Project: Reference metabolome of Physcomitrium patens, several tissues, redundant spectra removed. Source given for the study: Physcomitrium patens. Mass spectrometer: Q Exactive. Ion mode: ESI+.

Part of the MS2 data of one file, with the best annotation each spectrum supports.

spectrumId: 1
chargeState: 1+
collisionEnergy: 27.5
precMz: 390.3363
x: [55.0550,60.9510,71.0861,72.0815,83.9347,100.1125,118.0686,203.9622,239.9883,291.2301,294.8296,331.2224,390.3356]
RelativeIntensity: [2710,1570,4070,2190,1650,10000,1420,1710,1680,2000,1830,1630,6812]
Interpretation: The ion is C25H44NO2+.
Peaks:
- m/z 55.0550 C4H7+
- m/z 71.0861 C5H11+
- m/z 72.0815 C4H10N+
- m/z 100.1125 C6H14N+
- m/z 390.3356 precursor

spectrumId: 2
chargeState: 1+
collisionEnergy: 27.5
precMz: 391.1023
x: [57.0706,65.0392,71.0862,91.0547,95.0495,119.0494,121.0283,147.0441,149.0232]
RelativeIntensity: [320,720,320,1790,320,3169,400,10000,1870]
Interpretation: Ion C19H19O9+, likely [M+H]+ of C19H18O9; structure open.
Peaks:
- m/z 65.0392 C5H5+
- m/z 91.0547 C7H7+
- m/z 119.0494 C8H7O+
- m/z 121.0283 C7H5O2+
- m/z 147.0441 C9H7O2+
- m/z 149.0232 C8H5O3+

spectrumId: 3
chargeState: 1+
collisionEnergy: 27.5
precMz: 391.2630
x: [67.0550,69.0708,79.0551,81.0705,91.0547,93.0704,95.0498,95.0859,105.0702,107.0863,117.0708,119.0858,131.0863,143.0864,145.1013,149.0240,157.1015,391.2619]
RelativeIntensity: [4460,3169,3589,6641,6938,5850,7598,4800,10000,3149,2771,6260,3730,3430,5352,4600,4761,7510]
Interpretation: Precursor ion composition C27H35O2+; no structure assigned.
Peaks:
- m/z 67.0550 C5H7+
- m/z 69.0708 C5H9+
- m/z 79.0551 C6H7+
- m/z 81.0705 C6H9+
- m/z 91.0547 C7H7+
- m/z 93.0704 C7H9+
- m/z 95.0498 C6H7O+
- m/z 95.0859 C7H11+
- m/z 105.0702 C8H9+
- m/z 107.0863 C8H11+
- m/z 117.0708 C9H9+
- m/z 119.0858 C9H11+
- m/z 131.0863 C10H11+
- m/z 143.0864 C11H11+
- m/z 145.1013 C11H13+
- m/z 157.1015 C12H13+
- m/z 391.2619 precursor

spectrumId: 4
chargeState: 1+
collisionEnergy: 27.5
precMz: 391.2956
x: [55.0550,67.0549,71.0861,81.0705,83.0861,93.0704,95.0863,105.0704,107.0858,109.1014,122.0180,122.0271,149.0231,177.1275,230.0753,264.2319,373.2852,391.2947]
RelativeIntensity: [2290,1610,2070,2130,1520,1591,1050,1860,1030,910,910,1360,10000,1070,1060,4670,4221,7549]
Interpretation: The ion is C23H39N2O3+.
Peaks:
- m/z 55.0550 C4H7+
- m/z 67.0549 C5H7+
- m/z 71.0861 C5H11+
- m/z 81.0705 C6H9+
- m/z 83.0861 C6H11+
- m/z 93.0704 C7H9+
- m/z 95.0863 C7H11+
- m/z 105.0704 C8H9+
- m/z 107.0858 C8H11+
- m/z 109.1014 C8H13+
- m/z 149.0231 C8H5O3+
- m/z 177.1275 C12H17O+
- m/z 264.2319 C17H30NO+
- m/z 373.2852 C23H37N2O2+ loss of H2O
- m/z 391.2947 precursor

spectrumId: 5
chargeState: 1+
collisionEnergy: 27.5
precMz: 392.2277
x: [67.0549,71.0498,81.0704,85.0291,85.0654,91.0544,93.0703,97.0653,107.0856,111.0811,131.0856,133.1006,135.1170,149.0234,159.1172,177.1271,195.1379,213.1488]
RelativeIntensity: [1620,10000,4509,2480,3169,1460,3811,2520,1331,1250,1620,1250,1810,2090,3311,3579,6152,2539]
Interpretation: Ion C18H34NO8+, likely [M+NH4]+ of C18H30O8; structure open.
Peaks:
- m/z 67.0549 C5H7+
- m/z 71.0498 C4H7O+
- m/z 81.0704 C6H9+
- m/z 85.0291 C4H5O2+
- m/z 85.0654 C5H9O+
- m/z 91.0544 C7H7+
- m/z 93.0703 C7H9+
- m/z 97.0653 C6H9O+
- m/z 107.0856 C8H11+
- m/z 111.0811 C7H11O+
- m/z 131.0856 C10H11+
- m/z 133.1006 C10H13+
- m/z 135.1170 C10H15+
- m/z 149.0234 C8H5O3+
- m/z 159.1172 C12H15+
- m/z 177.1271 C12H17O+
- m/z 195.1379 C12H19O2+
- m/z 213.1488 C12H21O3+
